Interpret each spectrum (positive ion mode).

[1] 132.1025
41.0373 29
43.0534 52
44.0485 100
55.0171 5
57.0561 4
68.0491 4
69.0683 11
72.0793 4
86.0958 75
Formula C6H13NO2, ion [M+H]+. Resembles Leucine (CC(C)CC(N)C(=O)O) but not peak for peak; possibly an isomer. Eluted at 1.3 min.
Peak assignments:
  m/z 41.0373 C3H5+
  m/z 44.0485 C2H6N+
  m/z 86.0958 C5H12N+

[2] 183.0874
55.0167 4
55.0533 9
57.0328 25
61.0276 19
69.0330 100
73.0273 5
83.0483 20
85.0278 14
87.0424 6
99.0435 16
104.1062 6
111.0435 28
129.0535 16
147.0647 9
[M+H]+ of C6H14O6. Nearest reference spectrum Mannitol, OCC(O)C(O)C(O)C(O)CO; the fit is partial, so an isomer is as likely. Eluted at 1.0 min.
Peak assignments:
  m/z 55.0167 C3H3O+
  m/z 55.0533 C4H7+
  m/z 57.0328 C3H5O+
  m/z 61.0276 C2H5O2+
  m/z 69.0330 C4H5O+
  m/z 73.0273 C3H5O2+
  m/z 83.0483 C5H7O+
  m/z 85.0278 C4H5O2+
  m/z 99.0435 C5H7O2+
  m/z 111.0435 C6H7O2+
  m/z 129.0535 C6H9O3+
  m/z 147.0647 C6H11O4+

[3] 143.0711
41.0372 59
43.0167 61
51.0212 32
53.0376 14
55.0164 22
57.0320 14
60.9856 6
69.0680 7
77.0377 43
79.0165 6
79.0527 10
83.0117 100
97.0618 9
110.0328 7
Likely formula C7H10O3 ([M+H]+, ion C7H11O3+). Eluted at 1.6 min.
Peak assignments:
  m/z 43.0167 C2H3O+
  m/z 53.0376 C4H5+
  m/z 55.0164 C3H3O+
  m/z 77.0377 C6H5+
  m/z 79.0165 C5H3O+
  m/z 79.0527 C6H7+
  m/z 83.0117 C4H3O2+

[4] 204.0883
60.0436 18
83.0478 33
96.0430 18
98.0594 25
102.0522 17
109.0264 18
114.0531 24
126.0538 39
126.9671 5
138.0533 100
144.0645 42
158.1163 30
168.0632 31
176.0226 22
Composition C8H14NO5+; not identified further. Eluted at 1.4 min.
Peak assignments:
  m/z 60.0436 C2H6NO+
  m/z 83.0478 C5H7O+
  m/z 96.0430 C5H6NO+
  m/z 98.0594 C5H8NO+
  m/z 126.0538 C6H8NO2+
  m/z 138.0533 C7H8NO2+
  m/z 144.0645 C6H10NO3+

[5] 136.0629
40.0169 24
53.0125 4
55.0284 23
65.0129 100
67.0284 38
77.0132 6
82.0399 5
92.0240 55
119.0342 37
[M+H]+, C5H5N5, Nc1ncnc2[nH]cnc12, Adenine [level 2]. Eluted at 1.0 min.
Peak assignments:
  m/z 40.0169 C2H2N+
  m/z 53.0125 C2HN2+
  m/z 55.0284 C2H3N2+
  m/z 65.0129 C3HN2+
  m/z 67.0284 C3H3N2+
  m/z 77.0132 C4HN2+
  m/z 82.0399 C3H4N3+
  m/z 92.0240 C4H2N3+
  m/z 119.0342 C5H3N4+

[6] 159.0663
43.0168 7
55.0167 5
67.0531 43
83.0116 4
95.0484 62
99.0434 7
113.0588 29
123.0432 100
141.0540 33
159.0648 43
Composition C7H11O4+; not identified further. Eluted at 1.3 min.
Peak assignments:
  m/z 43.0168 C2H3O+
  m/z 55.0167 C3H3O+
  m/z 67.0531 C5H7+
  m/z 83.0116 C4H3O2+
  m/z 95.0484 C6H7O+
  m/z 99.0434 C5H7O2+
  m/z 113.0588 C6H9O2+
  m/z 123.0432 C7H7O2+
  m/z 141.0540 C7H9O3+
  m/z 159.0648 C7H11O4+ (precursor)

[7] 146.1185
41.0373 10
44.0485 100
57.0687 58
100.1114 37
Composition C7H16NO2+; not identified further. Eluted at 1.6 min.
Peak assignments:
  m/z 41.0373 C3H5+
  m/z 44.0485 C2H6N+
  m/z 57.0687 C4H9+
  m/z 100.1114 C6H14N+

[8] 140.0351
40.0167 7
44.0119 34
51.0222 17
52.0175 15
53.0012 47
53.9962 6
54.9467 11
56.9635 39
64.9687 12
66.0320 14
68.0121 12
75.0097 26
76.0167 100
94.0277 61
Likely formula C6H5NO3 ([M+H]+, ion C6H6NO3+). Eluted at 1.2 min.
Peak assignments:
  m/z 44.0119 CH2NO+
  m/z 51.0222 C4H3+
  m/z 52.0175 C3H2N+
  m/z 53.0012 C3HO+
  m/z 53.9962 C2NO+
  m/z 68.0121 C3H2NO+
  m/z 94.0277 C5H4NO+
Possible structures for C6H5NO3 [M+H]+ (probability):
  2-oxo-1H-pyridine-4-carboxylic acid, O=C(O)c1cc[nH]c(=O)c1 (0.07)
  6-hydroxynicotinate, O=C(O)c1ccc(=O)[nH]c1 (0.05)
  5-Hydroxynicotinic acid, O=C(O)c1cncc(O)c1 (0.04)
  5-Hydroxypicolinic acid, O=C(O)c1ccc(O)cn1 (0.04)
  none of these (0.80)

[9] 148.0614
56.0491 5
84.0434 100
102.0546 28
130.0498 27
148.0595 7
Level 2: glutamic acid | C5H9NO4 | [M+H]+ | OC(=O)C(N)CCC(=O)O. Eluted at 1.1 min.
Peak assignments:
  m/z 56.0491 C3H6N+
  m/z 84.0434 C4H6NO+
  m/z 102.0546 C4H8NO2+
  m/z 130.0498 C5H8NO3+
  m/z 148.0595 C5H10NO4+ (precursor)

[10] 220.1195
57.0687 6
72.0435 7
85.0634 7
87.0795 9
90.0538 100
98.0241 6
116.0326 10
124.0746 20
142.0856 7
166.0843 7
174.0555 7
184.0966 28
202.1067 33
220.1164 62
Neutral formula C9H17NO5 ([M+H]+); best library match pantothenic acid, SMILES CC(C)(CO)C(O)C(=O)NCCC(=O)O. Eluted at 1.5 min.
Peak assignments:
  m/z 57.0687 C4H9+
  m/z 72.0435 C3H6NO+
  m/z 85.0634 C5H9O+
  m/z 87.0795 C5H11O+
  m/z 90.0538 C3H8NO2+
  m/z 98.0241 C4H4NO2+
  m/z 116.0326 C4H6NO3+
  m/z 124.0746 C7H10NO+
  m/z 142.0856 C7H12NO2+
  m/z 166.0843 C9H12NO2+
  m/z 184.0966 C9H14NO3+
  m/z 202.1067 C9H16NO4+
  m/z 220.1164 C9H18NO5+ (precursor)

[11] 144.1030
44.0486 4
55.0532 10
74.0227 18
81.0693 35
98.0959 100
Composition C7H14NO2+; not identified further. Eluted at 1.4 min.
Peak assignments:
  m/z 44.0486 C2H6N+
  m/z 55.0532 C4H7+
  m/z 74.0227 C2H4NO2+
  m/z 81.0693 C6H9+
  m/z 98.0959 C6H12N+

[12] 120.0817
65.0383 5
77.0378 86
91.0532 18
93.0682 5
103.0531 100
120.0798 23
Composition C8H10N+; not identified further. Eluted at 1.5 min.
Peak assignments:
  m/z 65.0383 C5H5+
  m/z 77.0378 C6H5+
  m/z 91.0532 C7H7+
  m/z 93.0682 C7H9+
  m/z 103.0531 C8H7+
  m/z 120.0798 C8H10N+ (precursor)

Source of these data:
Sample origin: Aspergillus parvulus
MS platform: 6545 Q-TOF LC/MS
Medium: malt extract autolysate agar (Oxoid)
Setting: agar plate screening
Strain: IBT 22039
Data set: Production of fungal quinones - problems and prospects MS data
